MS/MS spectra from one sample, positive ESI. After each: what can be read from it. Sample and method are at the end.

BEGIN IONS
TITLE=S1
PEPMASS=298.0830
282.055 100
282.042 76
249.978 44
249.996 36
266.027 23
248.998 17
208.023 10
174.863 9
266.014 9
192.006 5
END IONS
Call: No annotation. tR 29.9 min.

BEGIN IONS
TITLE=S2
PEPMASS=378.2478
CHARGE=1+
129.019 100 C5H5O4+
185.079 91
259.154 29 C13H23O5+ loss of C5H13NO2
111.008 25 C5H3O3+
149.026 10
68.998 8
138.996 8
111.001 4
139.006 2
END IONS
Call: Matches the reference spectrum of Tributyl citrate. Formula C18H32O7, ion [M+NH4]+, structure CCCCOC(=O)CC(O)(CC(=O)OCCCC)C(=O)OCCCC. Compound class: Carboxylic acids and derivatives. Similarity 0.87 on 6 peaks. tR 31.0 min.

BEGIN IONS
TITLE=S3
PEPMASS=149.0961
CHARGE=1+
65.039 100 C5H5+ loss of C5H8O
93.031 20
121.024 18
53.005 11
51.027 9
63.029 8
75.025 7
74.014 5
72.938 4
57.936 3
END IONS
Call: Composition C10H13O+; not identified further. Confidence 0.99. tR 31.1 min.
Possible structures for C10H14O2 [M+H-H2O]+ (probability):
- 4-butoxyphenol, CCCCOc1ccc(O)cc1 19%
- something else 81%

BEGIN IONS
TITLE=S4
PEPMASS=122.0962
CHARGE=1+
107.073 100 C7H9N+•
106.064 92 C7H8N+ loss of CH4
122.098 72 C8H12N+ (precursor)
93.058 50 C6H7N+•
77.041 48
51.026 38
62.985 38
79.055 36 C6H7+ loss of C2H5N
92.049 26 C6H6N+ loss of C2H6
65.040 25
END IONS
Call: C8H12N+; most likely C8H11N as [M+H]+. No structure assigned. Confidence 0.96. tR 31.2 min.
Possible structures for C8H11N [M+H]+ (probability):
- N,N-Dimethylaniline, CN(C)c1ccccc1 44%
- 2,4,6-Trimethylpyridine, Cc1cc(C)nc(C)c1 11%
- 2,4-Dimethylaniline, Cc1ccc(N)c(C)c1 5%
- something else 40%

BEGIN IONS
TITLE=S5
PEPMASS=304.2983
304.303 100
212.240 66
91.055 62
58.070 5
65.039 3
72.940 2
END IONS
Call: Unknown. tR 31.4 min.

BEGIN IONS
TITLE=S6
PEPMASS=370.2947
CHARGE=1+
227.128 100 C12H19O4+ loss of C9H21N
165.091 58 C10H13O2+
121.064 46
85.102 13 C6H13+
89.062 10
147.085 8
209.114 5
105.068 4
77.038 3
71.084 3
END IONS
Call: C21H40NO4+; most likely C21H36O4 as [M+NH4]+. No structure assigned. Class: Phenol ethers. Confidence 0.97. tR 31.9 min.
Possible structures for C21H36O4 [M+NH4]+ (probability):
- CCCCCCC(C)(C)c1ccc(OCCOCCOCCO)cc1 29%
- something else 71%

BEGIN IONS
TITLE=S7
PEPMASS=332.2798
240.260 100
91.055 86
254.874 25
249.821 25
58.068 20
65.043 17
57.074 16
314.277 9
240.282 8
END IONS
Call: No annotation. tR 32.0 min.

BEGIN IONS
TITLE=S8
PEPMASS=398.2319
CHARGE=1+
149.023 100 C8H5O3+
398.232 88 C24H32NO4+ (precursor)
240.100 26
266.084 13
296.128 8 C18H18NO3+ (*C(=O)c1ccccc1C(=O)c1ccc(N(CC)CC)cc1O)
296.119 8
252.064 6
267.087 5
224.068 5
250.087 5
END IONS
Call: Neutral formula C24H31NO4 ([M+H]+); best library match Diethylamino hydroxybenzoyl hexyl benzoate, SMILES CCCCCCOC(=O)c1ccccc1C(=O)c1ccc(N(CC)CC)cc1O. Belongs to Benzene and substituted derivatives. tR 33.0 min.

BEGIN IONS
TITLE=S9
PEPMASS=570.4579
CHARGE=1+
371.229 100 C16H35O9+ loss of C13H29N
570.455 59 C29H64NO9+ (precursor)
177.110 24
133.087 20 C6H13O3+
89.061 15 C4H9O2+
553.441 6
327.199 6
221.137 5
553.411 2
271.257 2
END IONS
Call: C29H64NO9+; most likely C29H60O9 as [M+NH4]+. No structure assigned. Confidence 0.94. tR 33.2 min.
Possible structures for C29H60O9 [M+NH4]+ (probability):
- CCCCCCCCCCCC(C)OCCOCCOCCOCCOCCOCCOCCOCCO 23%
- CCCCCCCCCCCCCOCCOCCOCCOCCOCCOCCOCCOCCO 6%
- CCCCCCC(CCCCCC)OCCOCCOCCOCCOCCOCCOCCOCCO (in silico) 3%
- something else 68%

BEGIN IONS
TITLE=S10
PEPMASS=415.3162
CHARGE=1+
119.086 100 C9H11+
91.056 9
295.209 5
289.223 5
117.070 4 C9H9+
133.068 3
135.079 2
123.117 2
107.087 2
END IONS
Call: Composition C27H43O3+; not identified further. Confidence 1.00. tR 33.6 min.
Possible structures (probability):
- 3beta-HYDROXYISOALLOSPIROST-9(11)-ENE, CC1CCC2(OC1)OC1CC3C4CCC5CC(O)CCC5(C)C4=CCC3(C)C1C2C as [M+H]+ 15%
- Delta4-dafachronate, CC(CCCC(C)C1CCC2C3CCC4=CC(=O)CCC4(C)C3CCC12C)C(=O)O as [M+H]+ 4%
- CCC1C(O)C2C(CC(O)C3(C)C(C(C)CC(C)C(=O)O)CCC23)C2(C)CCC(O)CC12 as [M+H-2H2O]+ 3%
- something else 78%

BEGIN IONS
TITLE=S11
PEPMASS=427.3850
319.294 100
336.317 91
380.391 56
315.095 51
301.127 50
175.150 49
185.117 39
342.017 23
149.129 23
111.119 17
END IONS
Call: Not annotated. tR 33.7 min.

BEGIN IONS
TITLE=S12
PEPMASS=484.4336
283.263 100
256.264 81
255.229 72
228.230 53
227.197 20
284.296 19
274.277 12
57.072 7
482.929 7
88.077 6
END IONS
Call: No confident match or formula. tR 33.9 min.

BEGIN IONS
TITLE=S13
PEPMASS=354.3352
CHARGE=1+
83.085 100 C6H11+
81.068 79
95.085 43 C7H11+
81.078 39
55.055 16 C4H7+
END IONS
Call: Composition C22H44NO2+; not identified further. Confidence 0.98. tR 33.9 min.

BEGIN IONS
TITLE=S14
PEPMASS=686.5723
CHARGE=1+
413.307 100 C27H41O3+
651.533 97 C43H71O4+ loss of H2O + NH3
551.509 17 C38H65NO+•
313.275 12 C19H37O3+
157.065 10 C11H9O+
431.086 7
551.486 6 C38H63O2+ loss of C5H13NO3
343.014 5
101.039 5 C8H5+
239.239 4 C16H31O+
END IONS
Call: DG 16:0_24:6, C43H72O5, [M+NH4]+; diacylglycerol by its class-specific fragments. tR 34.0 min.

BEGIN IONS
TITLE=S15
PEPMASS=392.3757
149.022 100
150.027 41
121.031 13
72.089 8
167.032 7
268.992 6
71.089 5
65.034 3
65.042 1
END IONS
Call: Not annotated. tR 34.1 min.

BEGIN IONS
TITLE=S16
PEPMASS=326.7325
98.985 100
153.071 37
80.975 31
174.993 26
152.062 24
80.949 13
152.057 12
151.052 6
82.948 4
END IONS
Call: Unassigned. tR 34.5 min.

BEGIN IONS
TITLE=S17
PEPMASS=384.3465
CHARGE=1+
338.343 100 C22H44NO+ loss of CH2O2
321.315 46 C22H41O+ loss of CH5NO2
303.305 36 C22H39+ loss of CH7NO3
83.087 13
69.072 13
135.117 11 C10H15+
97.103 11
149.132 10 C11H17+
55.058 10
95.086 9 C7H11+
END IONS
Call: C23H46NO3+; most likely C23H45NO3 as [M+H]+. No structure assigned. Confidence 0.95. tR 34.5 min.
Possible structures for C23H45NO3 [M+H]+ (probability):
- 23-amino-23-oxotricosanoic acid, NC(=O)CCCCCCCCCCCCCCCCCCCCCC(=O)O 14%
- something else 86%

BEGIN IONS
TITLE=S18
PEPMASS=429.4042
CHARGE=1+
338.341 100 C22H44NO+ loss of C3H9NO2
321.316 25 C22H41O+ loss of C3H12N2O2
303.306 17 C22H39+ loss of C3H14N2O3
69.071 3
149.131 3
135.117 3
97.103 3
247.244 3
83.087 3
95.088 2
END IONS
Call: Composition C25H53N2O3+; not identified further. Confidence 0.97. tR 34.5 min.

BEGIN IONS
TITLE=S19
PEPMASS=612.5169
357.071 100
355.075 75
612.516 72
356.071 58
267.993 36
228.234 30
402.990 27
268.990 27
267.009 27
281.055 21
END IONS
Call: No annotation. tR 34.6 min.

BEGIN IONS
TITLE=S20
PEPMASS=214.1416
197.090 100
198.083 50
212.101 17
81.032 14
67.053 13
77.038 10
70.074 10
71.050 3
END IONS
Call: Unassigned. tR 34.7 min.

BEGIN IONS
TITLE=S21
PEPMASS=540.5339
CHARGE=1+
540.535 100 C34H70NO3+ (precursor)
311.295 25 C20H39O2+
256.263 22 C16H34NO+
284.292 16
283.262 12 C18H35O2+
274.274 2 C16H36NO2+
302.305 1 C18H40NO2+
102.093 1
538.799 1
88.077 1
END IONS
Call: Composition C34H70NO3+; not identified further. Confidence 0.99. tR 35.0 min.

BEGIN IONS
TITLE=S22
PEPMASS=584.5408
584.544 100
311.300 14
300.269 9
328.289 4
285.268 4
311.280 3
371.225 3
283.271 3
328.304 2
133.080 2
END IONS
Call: Unknown. tR 35.0 min.

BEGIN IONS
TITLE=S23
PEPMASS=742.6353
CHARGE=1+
441.339 100 C29H45O3+
707.594 98 C47H79O4+ loss of H2O + NH3
742.632 14 C47H84NO5+ (precursor)
607.580 13 C43H75O+ loss of C4H9NO4
607.554 12
341.306 11 C21H41O3+
157.066 10
725.625 9
385.313 5 C26H41O2+
707.663 4
END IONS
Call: Level 3: DG 18:0_26:6 | C47H80O5 | [M+NH4]+. Chain lengths come from the fragments; sn-positions and double-bond positions are open. tR 35.4 min.

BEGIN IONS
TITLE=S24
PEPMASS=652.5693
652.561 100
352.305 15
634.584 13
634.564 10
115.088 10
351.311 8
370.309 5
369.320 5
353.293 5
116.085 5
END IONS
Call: Unknown. tR 35.4 min.

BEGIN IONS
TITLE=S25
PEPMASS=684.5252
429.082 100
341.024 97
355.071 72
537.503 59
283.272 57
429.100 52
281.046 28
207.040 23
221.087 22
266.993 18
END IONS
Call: No confident match or formula. tR 35.4 min.

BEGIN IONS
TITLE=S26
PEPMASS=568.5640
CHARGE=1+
568.564 100 C36H74NO3+ (precursor)
311.294 15 C20H39O2+
284.294 14 C18H38NO+
312.327 9 C20H42NO+
283.263 7 C18H35O2+
302.299 1
330.336 1 C20H44NO2+
102.093 1
566.750 1
566.723 1
END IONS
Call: Composition C36H74NO3+; not identified further. Class: Fatty Acyls. Confidence 0.99. tR 36.0 min.

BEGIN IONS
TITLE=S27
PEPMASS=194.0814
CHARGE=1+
135.044 100 C8H7O2+ loss of C2H5NO
107.050 62 C7H7O+ loss of C3H5NO2
77.039 24 C6H5+ loss of C4H7NO3
58.066 12 C3H8N+ loss of C7H4O3
166.093 9
89.037 4
53.042 3
79.054 3
51.024 2
178.070 2
END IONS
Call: C10H12NO3+; most likely C10H11NO3 as [M+H]+. No structure assigned. Confidence 0.86. tR 36.1 min.
Possible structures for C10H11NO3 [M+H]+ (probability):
- 4-(acetamidomethyl)benzoic acid, CC(=O)NCc1ccc(C(=O)O)cc1 15%
- something else 85%

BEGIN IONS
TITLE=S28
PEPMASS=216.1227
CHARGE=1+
198.112 100 C10H16NO3+ loss of H2O
216.122 72 C10H18NO4+ (precursor)
86.098 28 C5H12N+ loss of C5H6O4
126.092 28 C7H12NO+ loss of C3H6O3
128.112 22
70.068 22
180.106 17
158.096 12
71.051 11
170.116 10
END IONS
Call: Composition C10H18NO4+; not identified further. Confidence 0.93. tR 36.2 min.
Possible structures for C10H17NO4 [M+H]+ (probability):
- 2-[4-(carboxymethyl)-1-methylpiperidin-4-yl]acetic acid, CN1CCC(CC(=O)O)(CC(=O)O)CC1 14%
- CN1C2CC(O)CC1C(O)(CC(=O)O)C2 6%
- something else 80%

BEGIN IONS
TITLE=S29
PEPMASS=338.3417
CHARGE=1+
338.342 100 C22H44NO+ (precursor)
321.316 55 C22H41O+ loss of NH3
303.304 44 C22H39+ loss of H2O + NH3
69.072 38
55.057 30
83.087 28
135.117 25 C10H15+
57.073 24
97.103 24
95.087 19 C7H11+
END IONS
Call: C22H44NO+; most likely C22H43NO as [M+H]+. No structure assigned. Class: Fatty Acyls. Confidence 0.97. tR 36.4 min.

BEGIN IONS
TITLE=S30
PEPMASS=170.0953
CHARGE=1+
170.096 100 C12H12N+ (precursor)
93.057 41 C6H7N+•
92.050 20 C6H6N+ loss of C6H6
168.080 16
77.038 11 C6H5+ loss of C6H7N
96.048 6
128.060 3
END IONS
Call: Composition C12H12N+; not identified further. Class: Benzene and substituted derivatives. Confidence 1.00. tR 36.5 min.

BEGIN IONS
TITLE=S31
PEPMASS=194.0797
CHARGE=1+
135.044 100 C8H7O2+ loss of C2H5NO
107.049 92 C7H7O+ loss of C3H5NO2
77.040 37 C6H5+ loss of C4H7NO3
58.069 13
192.084 6
152.064 5
80.052 5
87.045 4 C4H7O2+ loss of C6H5NO
151.052 4
65.037 4
END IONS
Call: Composition C10H12NO3+; not identified further. Confidence 1.00. tR 36.6 min.

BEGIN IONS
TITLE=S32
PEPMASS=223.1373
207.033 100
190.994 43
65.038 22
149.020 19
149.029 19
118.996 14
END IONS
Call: No confident match or formula. tR 38.1 min.

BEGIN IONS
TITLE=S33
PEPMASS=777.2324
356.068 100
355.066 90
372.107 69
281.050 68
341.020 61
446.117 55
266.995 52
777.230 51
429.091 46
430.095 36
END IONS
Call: Not annotated. tR 38.7 min.

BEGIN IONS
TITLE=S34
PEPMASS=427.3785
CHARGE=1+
185.116 100 C10H17O3+
139.111 22 C9H15O+
121.101 21 C9H13+
167.102 11
57.072 6
55.057 5
149.090 4
81.071 3
111.117 2 C8H15+
71.086 2 C5H11+
END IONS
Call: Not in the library, but it fragments like Bis(2-ethylhexyl) nonanedioate (CCCCC(CC)COC(=O)CCCCCCCC(=O)OCC(CC)CCCC) offset by +14.0157 = +CH2. Formula C26H50O4, [M+H]+. Suggests one more CH2 (methylated form or homolog). The link is tentative. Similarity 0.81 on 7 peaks. tR 38.9 min.

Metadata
Source given for the study: vinegar
MS platform: Agilent 5977B,  TripleTOF5600
Sample metadata: material: commercial vinegar
Dataset: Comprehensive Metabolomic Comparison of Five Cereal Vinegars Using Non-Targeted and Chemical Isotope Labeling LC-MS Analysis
Keywords: GC-MS, LC-MS
